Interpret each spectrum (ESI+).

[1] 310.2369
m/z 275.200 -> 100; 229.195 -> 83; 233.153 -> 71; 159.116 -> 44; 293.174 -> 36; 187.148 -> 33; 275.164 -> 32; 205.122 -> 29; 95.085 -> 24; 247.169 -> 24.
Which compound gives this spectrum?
Ion C18H32NO3+, likely [M+NH4]+ of C18H28O3; structure open. (p = 0.94). Elutes at 9.5 min.
Peak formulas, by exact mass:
  95.085: C7H11+
  229.195: C17H25+ loss of CH7NO3
  233.153: C15H21O2+ loss of C3H11NO
  247.169: C16H23O2+ loss of C2H9NO
  275.200: C18H27O2+ loss of H2O + NH3

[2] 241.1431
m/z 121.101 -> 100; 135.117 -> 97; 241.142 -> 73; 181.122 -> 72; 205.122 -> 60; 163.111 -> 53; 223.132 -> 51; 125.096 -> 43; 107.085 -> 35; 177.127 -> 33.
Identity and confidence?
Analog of 12-hydroxyjasmonic acid (O=C(O)CC1CCC(=O)C1CC=CCCO); mass difference +14.0157, +CH2. 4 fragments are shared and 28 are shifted. Likely C13H20O4, observed as [M+H]+. The scaffold is a hypothesis. Elutes at 8.0 min.
Peak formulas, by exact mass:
  107.085: C8H11+
  135.117: C10H15+
  163.111: C11H15O+ loss of C2H6O3
  177.127: C12H17O+ loss of CH2O2 + H2O
  181.122: C11H17O2+ loss of C2H4O2
  205.122: C13H17O2+ loss of 2 H2O
  223.132: C13H19O3+ loss of H2O
  241.142: C13H21O4+ precursor

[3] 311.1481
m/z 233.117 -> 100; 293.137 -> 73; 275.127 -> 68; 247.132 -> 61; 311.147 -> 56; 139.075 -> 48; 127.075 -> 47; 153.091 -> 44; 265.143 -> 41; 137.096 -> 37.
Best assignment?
The ion is C16H23O6+. (p = 1.00). Elutes at 5.0 min.
Peak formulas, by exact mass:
  127.075: C7H11O2+
  137.096: C9H13O+
  139.075: C8H11O2+
  153.091: C9H13O2+
  233.117: C14H17O3+ loss of C2H6O3
  247.132: C15H19O3+ loss of CH2O2 + H2O
  265.143: C15H21O4+ loss of CH2O2
  275.127: C16H19O4+ loss of 2 H2O
  293.137: C16H21O5+ loss of H2O
  311.147: C16H23O6+ precursor

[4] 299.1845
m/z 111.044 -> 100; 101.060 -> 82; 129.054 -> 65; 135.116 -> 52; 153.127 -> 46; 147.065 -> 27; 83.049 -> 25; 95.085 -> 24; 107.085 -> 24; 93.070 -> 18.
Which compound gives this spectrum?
The ion is C16H27O5+. (p = 1.00). Elutes at 8.5 min.
Peak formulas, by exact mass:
  83.049: C5H7O+
  93.070: C7H9+
  95.085: C7H11+
  101.060: C5H9O2+
  107.085: C8H11+
  111.044: C6H7O2+
  129.054: C6H9O3+
  135.116: C10H15+
  147.065: C6H11O4+
  153.127: C10H17O+

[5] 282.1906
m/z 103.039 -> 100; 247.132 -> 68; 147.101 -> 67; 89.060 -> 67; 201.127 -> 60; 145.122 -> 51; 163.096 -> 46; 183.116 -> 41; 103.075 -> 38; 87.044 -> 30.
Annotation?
Ion C12H28NO6+, likely [M+NH4]+ of C12H24O6; structure open. Likely class: Carboxylic acids and derivatives. (p = 0.93). Elutes at 5.8 min.
Peak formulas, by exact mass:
  87.044: C4H7O2+
  89.060: C4H9O2+
  103.039: C4H7O3+
  103.075: C5H11O2+
  145.122: C8H17O2+
  147.101: C7H15O3+
  163.096: C7H15O4+
Possible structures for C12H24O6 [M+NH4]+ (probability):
  2-[2-[2-(2-butoxyethoxy)ethoxy]ethoxy]acetic acid, CCCCOCCOCCOCCOCC(=O)O: 0.51
  something else: 0.49

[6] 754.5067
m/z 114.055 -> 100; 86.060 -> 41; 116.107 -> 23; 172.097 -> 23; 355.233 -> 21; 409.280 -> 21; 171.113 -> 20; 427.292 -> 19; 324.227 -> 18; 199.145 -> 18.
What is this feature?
Ion C37H68N7O9+, likely [M+H]+ of C37H67N7O9; structure open. (p = 0.96). Elutes at 9.4 min.
Peak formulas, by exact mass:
  86.060: C4H8NO+
  114.055: C5H8NO2+
  116.107: C6H14NO+
  171.113: C8H15N2O2+
  172.097: C8H14NO3+
  324.227: C17H30N3O3+
  409.280: C21H37N4O4+
  427.292: C21H39N4O5+

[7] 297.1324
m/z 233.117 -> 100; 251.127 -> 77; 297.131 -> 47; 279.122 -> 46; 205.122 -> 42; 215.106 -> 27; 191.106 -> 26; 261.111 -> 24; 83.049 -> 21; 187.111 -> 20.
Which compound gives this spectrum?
Level 3: related to the [M+H-H2O]+ ion of artemisinin, CC1CCC2C(C)C(=O)OC3OC4(C)CCC1C32OO4, with +O2 (+31.9898 Da). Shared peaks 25, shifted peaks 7. Ion formula C15H21O6+. The formula is firmer than the structure. Elutes at 4.6 min.
Peak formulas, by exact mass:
  187.111: C13H15O+
  191.106: C12H15O2+
  205.122: C13H17O2+ loss of C2H4O4
  215.106: C14H15O2+ loss of CH6O4
  233.117: C14H17O3+ loss of CH2O2 + H2O
  251.127: C14H19O4+ loss of CH2O2
  261.111: C15H17O4+ loss of 2 H2O
  279.122: C15H19O5+ loss of H2O
  297.131: C15H21O6+ precursor

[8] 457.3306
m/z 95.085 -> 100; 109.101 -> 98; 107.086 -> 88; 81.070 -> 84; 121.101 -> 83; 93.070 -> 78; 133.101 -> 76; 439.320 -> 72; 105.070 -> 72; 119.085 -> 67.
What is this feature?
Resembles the [M+H]+ spectrum of terpestacin (CC1=CCC2(C)C(=O)C(=O)C(=C(C)CO)C2CCC(C)C(O)CCC(C)=CCC1, m/z 403.2843); the precursor differs by +C4H6. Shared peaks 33, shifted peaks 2. That gives C29H44O4 ([M+H]+). The scaffold is a hypothesis. Elutes at 9.7 min.
Peak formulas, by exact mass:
  81.070: C6H9+
  93.070: C7H9+
  95.085: C7H11+
  105.070: C8H9+
  107.086: C8H11+
  109.101: C8H13+
  119.085: C9H11+
  439.320: C29H43O3+ loss of H2O

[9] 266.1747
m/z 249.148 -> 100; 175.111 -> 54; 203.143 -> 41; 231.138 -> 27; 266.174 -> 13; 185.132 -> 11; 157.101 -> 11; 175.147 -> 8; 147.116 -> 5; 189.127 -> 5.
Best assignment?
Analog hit: Ambrosic acid | C=C(C(=O)O)C1CC2(C)C(=O)CCC23OC1CC3C | [M+NH4]+ | delta -15.9949 | -O. (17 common, 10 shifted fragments) That gives C15H20O3 ([M+NH4]+). Treat the relationship as a lead only. Elutes at 8.7 min.
Peak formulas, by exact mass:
  147.116: C11H15+
  157.101: C12H13+
  175.111: C12H15O+ loss of C3H9NO2
  175.147: C13H19+ loss of C2H5NO3
  185.132: C14H17+ loss of CH7NO3
  203.143: C14H19O+ loss of CH5NO2
  231.138: C15H19O2+ loss of H2O + NH3
  249.148: C15H21O3+ loss of NH3
  266.174: C15H24NO3+ precursor

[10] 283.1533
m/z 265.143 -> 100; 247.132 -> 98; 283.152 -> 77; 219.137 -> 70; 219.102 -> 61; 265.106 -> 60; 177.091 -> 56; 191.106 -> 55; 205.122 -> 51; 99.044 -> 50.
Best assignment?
Unknown. Elutes at 4.6 min.

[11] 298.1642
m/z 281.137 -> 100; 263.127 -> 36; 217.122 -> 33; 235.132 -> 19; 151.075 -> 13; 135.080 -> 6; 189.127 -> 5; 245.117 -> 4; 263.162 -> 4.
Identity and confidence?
Level 3: related to the [M+NH4]+ ion of Ambrosic acid, C=C(C(=O)O)C1CC2(C)C(=O)CCC23OC1CC3C, with +O (+15.9949 Da). (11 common, 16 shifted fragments) That gives C15H20O5 ([M+NH4]+). Probably an extra oxygen (hydroxylated or oxidized form); the site is not known. The scaffold is a hypothesis. Elutes at 6.3 min.
Peak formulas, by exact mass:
  135.080: C9H11O+
  189.127: C13H17O+
  217.122: C14H17O2+ loss of CH7NO3
  235.132: C14H19O3+ loss of CH5NO2
  245.117: C15H17O3+ loss of 2 H2O + NH3
  263.127: C15H19O4+ loss of H2O + NH3
  281.137: C15H21O5+ loss of NH3

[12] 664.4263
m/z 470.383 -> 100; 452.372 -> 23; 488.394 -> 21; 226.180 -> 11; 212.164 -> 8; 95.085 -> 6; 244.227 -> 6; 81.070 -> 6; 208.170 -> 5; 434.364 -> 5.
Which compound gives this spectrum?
The ion is C33H62NO12+. (p = 0.96). Elutes at 9.9 min.
Peak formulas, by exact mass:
  81.070: C6H9+
  95.085: C7H11+
  208.170: C13H22NO+
  212.164: C12H22NO2+
  226.180: C13H24NO2+
  244.227: C14H30NO2+
  452.372: C27H50NO4+
  470.383: C27H52NO5+
  488.394: C27H54NO6+

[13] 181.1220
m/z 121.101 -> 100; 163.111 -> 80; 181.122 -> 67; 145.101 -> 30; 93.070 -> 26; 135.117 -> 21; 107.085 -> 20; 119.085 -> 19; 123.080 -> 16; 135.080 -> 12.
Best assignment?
The ion is C11H17O2+. (p = 1.00). Elutes at 5.2 min.
Peak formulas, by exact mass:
  93.070: C7H9+ loss of C4H8O2
  107.085: C8H11+ loss of C3H6O2
  119.085: C9H11+ loss of C2H6O2
  123.080: C8H11O+ loss of C3H6O
  135.080: C9H11O+ loss of C2H6O
  135.117: C10H15+ loss of CH2O2
  163.111: C11H15O+ loss of H2O
  181.122: C11H17O2+ precursor

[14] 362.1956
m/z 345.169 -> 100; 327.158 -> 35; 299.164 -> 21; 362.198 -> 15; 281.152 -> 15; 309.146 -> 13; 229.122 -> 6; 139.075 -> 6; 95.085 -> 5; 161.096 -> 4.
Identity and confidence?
Ion C20H28NO5+, likely [M+NH4]+ of C20H24O5; structure open. (p = 0.96). Elutes at 7.6 min.
Peak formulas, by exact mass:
  95.085: C7H11+
  139.075: C8H11O2+
  161.096: C11H13O+
  229.122: C15H17O2+
  281.152: C19H21O2+ loss of CH7NO3
  299.164: C19H23O3+ loss of CH5NO2
  327.158: C20H23O4+ loss of H2O + NH3
  345.169: C20H25O5+ loss of NH3
  362.198: C20H28NO5+ precursor

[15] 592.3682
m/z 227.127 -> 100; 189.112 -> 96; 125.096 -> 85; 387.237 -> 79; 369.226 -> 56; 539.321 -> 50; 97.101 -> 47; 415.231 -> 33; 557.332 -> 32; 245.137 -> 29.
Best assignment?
Ion C29H54NO11+, likely [M+NH4]+ of C29H50O11; structure open. (p = 0.97). Elutes at 9.5 min.
Peak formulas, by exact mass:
  97.101: C7H13+
  125.096: C8H13O+
  189.112: C9H17O4+
  227.127: C12H19O4+
  245.137: C12H21O5+
  369.226: C20H33O6+
  387.237: C20H35O7+
  415.231: C21H35O8+
  539.321: C29H47O9+ loss of 2 H2O + NH3
  557.332: C29H49O10+ loss of H2O + NH3

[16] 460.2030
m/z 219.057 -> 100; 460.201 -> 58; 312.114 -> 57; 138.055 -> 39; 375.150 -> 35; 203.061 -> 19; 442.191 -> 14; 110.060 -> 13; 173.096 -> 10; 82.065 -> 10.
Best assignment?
C28H31NO3P+ fits the precursor and fragments; [M+H]+ of C28H30NO3P. Structure not assigned. Elutes at 9.4 min.
Peak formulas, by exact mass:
  82.065: C5H8N+
  460.201: C28H31NO3P+ precursor

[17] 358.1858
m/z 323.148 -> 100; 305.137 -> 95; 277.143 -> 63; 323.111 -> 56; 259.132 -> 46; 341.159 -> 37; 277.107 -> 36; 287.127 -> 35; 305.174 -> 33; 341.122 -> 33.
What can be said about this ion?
Ion C17H28NO7+, likely [M+NH4]+ of C17H24O7; structure open. (p = 0.96). Elutes at 5.0 min.
Peak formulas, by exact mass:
  259.132: C16H19O3+ loss of CH9NO4
  277.107: C15H17O5+ loss of C2H11NO2
  277.143: C16H21O4+ loss of CH7NO3
  287.127: C17H19O4+ loss of H9NO3
  305.137: C17H21O5+ loss of 2 H2O + NH3
  323.148: C17H23O6+ loss of H2O + NH3
  341.159: C17H25O7+ loss of NH3
Possible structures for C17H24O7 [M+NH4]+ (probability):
  COC(=O)CC1C(=O)OC2OC3(C)CCC4C(C)CCC1C24OO3: 0.14
  something else: 0.86

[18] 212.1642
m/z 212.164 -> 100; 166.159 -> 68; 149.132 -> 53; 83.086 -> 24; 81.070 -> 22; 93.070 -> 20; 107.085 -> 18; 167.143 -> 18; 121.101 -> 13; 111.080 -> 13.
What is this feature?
The ion is C12H22NO2+. (p = 1.00). Elutes at 6.6 min.
Peak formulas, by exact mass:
  81.070: C6H9+
  83.086: C6H11+
  93.070: C7H9+
  107.085: C8H11+
  111.080: C7H11O+
  149.132: C11H17+ loss of CH5NO2
  166.159: C11H20N+ loss of CH2O2
  167.143: C11H19O+ loss of CH3NO
  212.164: C12H22NO2+ precursor

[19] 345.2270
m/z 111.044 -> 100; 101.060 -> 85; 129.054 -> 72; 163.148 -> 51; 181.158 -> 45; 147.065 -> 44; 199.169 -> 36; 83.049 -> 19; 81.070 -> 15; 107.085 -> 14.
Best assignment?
Ion C18H33O6+, likely [M+H]+ of C18H32O6; structure open. (p = 0.99). Elutes at 9.5 min.
Peak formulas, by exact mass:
  81.070: C6H9+
  83.049: C5H7O+
  101.060: C5H9O2+
  107.085: C8H11+
  111.044: C6H7O2+
  129.054: C6H9O3+
  147.065: C6H11O4+
  163.148: C12H19+
  181.158: C12H21O+
  199.169: C12H23O2+
Possible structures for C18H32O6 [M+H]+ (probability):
  O=C(O)CCCCCCCCCCCOC(=O)CCCCC(=O)O (in silico): 0.12
  something else: 0.88

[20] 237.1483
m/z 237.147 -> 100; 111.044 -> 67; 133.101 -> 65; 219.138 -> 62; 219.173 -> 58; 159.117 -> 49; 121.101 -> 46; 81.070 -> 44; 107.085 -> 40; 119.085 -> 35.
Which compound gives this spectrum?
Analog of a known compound (CC1=C(CCC(C)CC(=O)O)C2(C)CCCC(C)(C)C2C(=O)C1); mass difference -84.0939, -C6H12. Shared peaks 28, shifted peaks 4. Likely C14H20O3, observed as [M+H]+. The scaffold is a hypothesis. Elutes at 6.9 min.
Peak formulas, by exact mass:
  81.070: C6H9+
  107.085: C8H11+
  119.085: C9H11+
  219.138: C14H19O2+ loss of H2O
  237.147: C14H21O3+ precursor

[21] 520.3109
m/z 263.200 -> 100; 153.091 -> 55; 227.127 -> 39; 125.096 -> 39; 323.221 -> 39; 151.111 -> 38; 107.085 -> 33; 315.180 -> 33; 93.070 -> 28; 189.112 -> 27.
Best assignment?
Ion C25H46NO10+, likely [M+NH4]+ of C25H42O10; structure open. (p = 0.94). Elutes at 9.7 min.
Peak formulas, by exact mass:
  93.070: C7H9+
  107.085: C8H11+
  125.096: C8H13O+
  151.111: C10H15O+
  153.091: C9H13O2+
  189.112: C9H17O4+
  227.127: C12H19O4+
  263.200: C17H27O2+
  315.180: C16H27O6+
  323.221: C19H31O4+

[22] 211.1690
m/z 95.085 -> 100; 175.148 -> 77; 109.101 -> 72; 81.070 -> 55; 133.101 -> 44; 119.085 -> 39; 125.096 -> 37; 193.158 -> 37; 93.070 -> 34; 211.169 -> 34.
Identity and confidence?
Level 3: related to the [M+H-H2O]+ ion of 3-hydroxylauric acid, CCCCCCCCCC(O)CC(=O)O, with +C (+12.0000 Da). 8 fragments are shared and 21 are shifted. That gives C13H23O2+. Treat the relationship as a lead only. Elutes at 9.3 min.
Peak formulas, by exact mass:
  81.070: C6H9+
  93.070: C7H9+
  95.085: C7H11+
  109.101: C8H13+
  125.096: C8H13O+ loss of C5H10O
  175.148: C13H19+ loss of 2 H2O
  193.158: C13H21O+ loss of H2O
  211.169: C13H23O2+ precursor

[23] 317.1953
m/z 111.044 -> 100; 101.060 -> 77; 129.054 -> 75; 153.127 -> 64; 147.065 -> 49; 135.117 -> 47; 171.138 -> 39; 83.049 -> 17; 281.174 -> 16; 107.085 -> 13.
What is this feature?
Ion C16H29O6+, likely [M+H]+ of C16H28O6; structure open. (p = 0.96). Elutes at 8.5 min.
Peak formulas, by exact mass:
  83.049: C5H7O+
  101.060: C5H9O2+
  107.085: C8H11+
  111.044: C6H7O2+
  129.054: C6H9O3+
  135.117: C10H15+
  147.065: C6H11O4+
  153.127: C10H17O+
  171.138: C10H19O2+
  281.174: C16H25O4+ loss of 2 H2O

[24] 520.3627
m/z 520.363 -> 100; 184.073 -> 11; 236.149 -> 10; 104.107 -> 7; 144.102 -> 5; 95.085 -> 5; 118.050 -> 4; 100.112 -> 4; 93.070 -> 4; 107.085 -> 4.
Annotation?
LDGTS 20:5, C30H49NO6, [M+H]+; lyso-DGTS or lyso-DGTA betaine lipid by its class-specific fragments. Elutes at 10.0 min.
Peak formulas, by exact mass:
  93.070: C7H9+
  95.085: C7H11+
  100.112: C6H14N+
  107.085: C8H11+
  118.050: C4H8NO3+
  144.102: C7H14NO2+
  236.149: C10H22NO5+
  520.363: C30H50NO6+ precursor

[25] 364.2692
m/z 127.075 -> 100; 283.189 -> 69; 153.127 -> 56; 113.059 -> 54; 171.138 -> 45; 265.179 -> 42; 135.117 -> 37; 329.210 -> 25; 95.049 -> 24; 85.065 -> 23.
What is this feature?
Ion C18H38NO6+, likely [M+NH4]+ of C18H34O6; structure open. (p = 0.95). Elutes at 9.8 min.
Peak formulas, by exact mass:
  85.065: C5H9O+
  95.049: C6H7O+
  113.059: C6H9O2+
  127.075: C7H11O2+
  135.117: C10H15+
  153.127: C10H17O+
  171.138: C10H19O2+
  265.179: C16H25O3+ loss of C2H13NO3
  283.189: C16H27O4+ loss of C2H11NO2

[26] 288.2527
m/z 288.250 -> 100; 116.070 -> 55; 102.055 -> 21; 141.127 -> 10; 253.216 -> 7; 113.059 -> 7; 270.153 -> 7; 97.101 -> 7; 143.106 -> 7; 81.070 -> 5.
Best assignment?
No annotation. Elutes at 9.1 min.

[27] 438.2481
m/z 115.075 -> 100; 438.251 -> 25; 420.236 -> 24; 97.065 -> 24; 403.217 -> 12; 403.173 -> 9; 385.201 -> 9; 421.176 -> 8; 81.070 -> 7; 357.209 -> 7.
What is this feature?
Tentative composition C23H36NO7+. (p = 0.67). Elutes at 7.6 min.
Peak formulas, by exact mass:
  81.070: C6H9+
  97.065: C6H9O+
  115.075: C6H11O2+
  385.201: C23H29O5+ loss of 2 H2O + NH3
  420.236: C23H34NO6+ loss of H2O
  438.251: C23H36NO7+ precursor

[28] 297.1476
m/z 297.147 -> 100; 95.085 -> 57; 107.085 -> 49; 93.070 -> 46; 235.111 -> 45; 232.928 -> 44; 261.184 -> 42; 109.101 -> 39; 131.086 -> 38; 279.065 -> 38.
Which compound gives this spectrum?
Tentative composition C19H21O3+. May be an in-source fragment. (p = 0.82). Elutes at 8.9 min.
Peak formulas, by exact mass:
  93.070: C7H9+
  95.085: C7H11+
  107.085: C8H11+
  109.101: C8H13+
  131.086: C10H11+
  235.111: C17H15O+ loss of C2H6O2
  297.147: C19H21O3+ precursor

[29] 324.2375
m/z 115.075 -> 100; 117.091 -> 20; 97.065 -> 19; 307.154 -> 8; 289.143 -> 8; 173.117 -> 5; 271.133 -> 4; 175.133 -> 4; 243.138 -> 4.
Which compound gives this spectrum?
Ion C15H34NO6+, likely [M+NH4]+ of C15H30O6; structure open. (p = 0.99). Elutes at 5.5 min.
Peak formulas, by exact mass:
  97.065: C6H9O+
  115.075: C6H11O2+
  117.091: C6H13O2+
  173.117: C9H17O3+
  175.133: C9H19O3+

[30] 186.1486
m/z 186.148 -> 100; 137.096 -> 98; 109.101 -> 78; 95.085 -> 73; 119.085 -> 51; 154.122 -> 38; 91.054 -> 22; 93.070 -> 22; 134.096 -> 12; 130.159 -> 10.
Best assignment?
The ion is C10H20NO2+. (p = 1.00). Elutes at 5.7 min.
Peak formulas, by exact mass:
  91.054: C7H7+ loss of C3H13NO2
  93.070: C7H9+ loss of C3H11NO2
  95.085: C7H11+ loss of C3H9NO2
  109.101: C8H13+ loss of C2H7NO2
  119.085: C9H11+ loss of CH9NO2
  130.159: C8H20N+ loss of C2O2
  134.096: C9H12N+ loss of CH8O2
  137.096: C9H13O+ loss of CH7NO
  154.122: C9H16NO+ loss of CH4O
  186.148: C10H20NO2+ precursor

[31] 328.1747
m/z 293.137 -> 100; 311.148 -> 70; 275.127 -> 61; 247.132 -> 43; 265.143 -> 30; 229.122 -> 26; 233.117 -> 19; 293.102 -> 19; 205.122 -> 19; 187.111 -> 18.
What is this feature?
Ion C16H26NO6+, likely [M+NH4]+ of C16H22O6; structure open. (p = 0.99). Elutes at 5.1 min.
Peak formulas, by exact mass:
  187.111: C13H15O+
  205.122: C13H17O2+
  229.122: C15H17O2+ loss of CH9NO4
  233.117: C14H17O3+ loss of C2H9NO3
  247.132: C15H19O3+ loss of CH7NO3
  265.143: C15H21O4+ loss of CH5NO2
  275.127: C16H19O4+ loss of 2 H2O + NH3
  293.137: C16H21O5+ loss of H2O + NH3
  311.148: C16H23O6+ loss of NH3

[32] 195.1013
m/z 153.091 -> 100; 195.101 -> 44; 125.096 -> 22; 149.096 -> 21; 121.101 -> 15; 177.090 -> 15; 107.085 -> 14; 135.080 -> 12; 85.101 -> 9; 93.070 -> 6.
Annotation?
The ion is C11H15O3+. (p = 1.00). Elutes at 4.8 min.
Peak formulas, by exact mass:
  93.070: C7H9+
  107.085: C8H11+ loss of C3H4O3
  125.096: C8H13O+ loss of C3H2O2
  135.080: C9H11O+ loss of C2H4O2
  149.096: C10H13O+ loss of CH2O2
  153.091: C9H13O2+ loss of C2H2O
  177.090: C11H13O2+ loss of H2O
  195.101: C11H15O3+ precursor

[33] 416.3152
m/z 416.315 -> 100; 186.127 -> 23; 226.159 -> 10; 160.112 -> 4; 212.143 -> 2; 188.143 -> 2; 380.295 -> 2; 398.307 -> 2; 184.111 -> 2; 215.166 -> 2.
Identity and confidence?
The ion is C26H42NO3+. (p = 0.91). Elutes at 6.2 min.
Peak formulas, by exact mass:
  160.112: C11H14N+
  184.111: C13H14N+
  186.127: C13H16N+
  188.143: C13H18N+
  212.143: C15H18N+
  226.159: C16H20N+
  380.295: C26H38NO+ loss of 2 H2O
  416.315: C26H42NO3+ precursor

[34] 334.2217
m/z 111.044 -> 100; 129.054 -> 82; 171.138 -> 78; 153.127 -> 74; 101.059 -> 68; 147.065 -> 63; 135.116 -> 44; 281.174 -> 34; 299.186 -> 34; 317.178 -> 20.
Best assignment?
Ion C16H32NO6+, likely [M+NH4]+ of C16H28O6; structure open. (p = 0.99). Elutes at 8.5 min.
Peak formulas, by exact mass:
  101.059: C5H9O2+
  111.044: C6H7O2+
  129.054: C6H9O3+
  135.116: C10H15+
  147.065: C6H11O4+
  153.127: C10H17O+
  171.138: C10H19O2+
  281.174: C16H25O4+ loss of 2 H2O + NH3
  299.186: C16H27O5+ loss of H2O + NH3
Possible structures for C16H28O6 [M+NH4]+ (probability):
  O=C(O)CCCCCCCCCOC(=O)CCCCC(=O)O (in silico): 0.17
  something else: 0.83

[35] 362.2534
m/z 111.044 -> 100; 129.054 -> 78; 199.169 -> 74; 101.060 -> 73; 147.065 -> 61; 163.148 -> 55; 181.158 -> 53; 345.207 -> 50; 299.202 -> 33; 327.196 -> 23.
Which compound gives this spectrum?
Ion C18H36NO6+, likely [M+NH4]+ of C18H32O6; structure open. Likely class: Fatty Acyls. (p = 0.97). Elutes at 9.6 min.
Peak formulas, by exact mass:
  101.060: C5H9O2+
  111.044: C6H7O2+
  129.054: C6H9O3+
  147.065: C6H11O4+
  163.148: C12H19+
  181.158: C12H21O+
  199.169: C12H23O2+
Possible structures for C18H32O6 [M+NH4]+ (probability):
  O=C(O)CCCCCCCCCCCOC(=O)CCCCC(=O)O (in silico): 0.12
  something else: 0.88

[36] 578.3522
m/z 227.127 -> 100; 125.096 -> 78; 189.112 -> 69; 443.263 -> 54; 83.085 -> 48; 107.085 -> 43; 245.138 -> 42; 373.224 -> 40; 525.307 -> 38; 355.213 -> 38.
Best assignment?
The ion is C28H52NO11+. (p = 0.99). Elutes at 9.3 min.
Peak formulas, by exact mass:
  83.085: C6H11+
  107.085: C8H11+
  125.096: C8H13O+
  189.112: C9H17O4+
  227.127: C12H19O4+
  245.138: C12H21O5+
  443.263: C23H39O8+

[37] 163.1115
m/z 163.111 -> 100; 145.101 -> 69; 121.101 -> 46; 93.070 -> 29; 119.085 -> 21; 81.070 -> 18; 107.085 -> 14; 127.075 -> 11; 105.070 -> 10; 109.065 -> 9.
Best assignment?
The ion is C11H15O+. (p = 1.00). Elutes at 5.0 min.
Peak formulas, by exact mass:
  81.070: C6H9+ loss of C5H6O
  93.070: C7H9+ loss of C4H6O
  105.070: C8H9+ loss of C3H6O
  107.085: C8H11+ loss of C3H4O
  109.065: C7H9O+ loss of C4H6
  119.085: C9H11+ loss of C2H4O
  163.111: C11H15O+ precursor

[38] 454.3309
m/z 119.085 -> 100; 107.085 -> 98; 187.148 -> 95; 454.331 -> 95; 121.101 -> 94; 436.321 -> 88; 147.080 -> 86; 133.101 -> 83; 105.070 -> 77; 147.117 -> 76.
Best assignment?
The ion is C29H44NO3+. (p = 0.99). Elutes at 9.3 min.
Peak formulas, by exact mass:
  105.070: C8H9+
  107.085: C8H11+
  119.085: C9H11+
  147.080: C10H11O+
  147.117: C11H15+
  187.148: C14H19+
  436.321: C29H42NO2+ loss of H2O
  454.331: C29H44NO3+ precursor
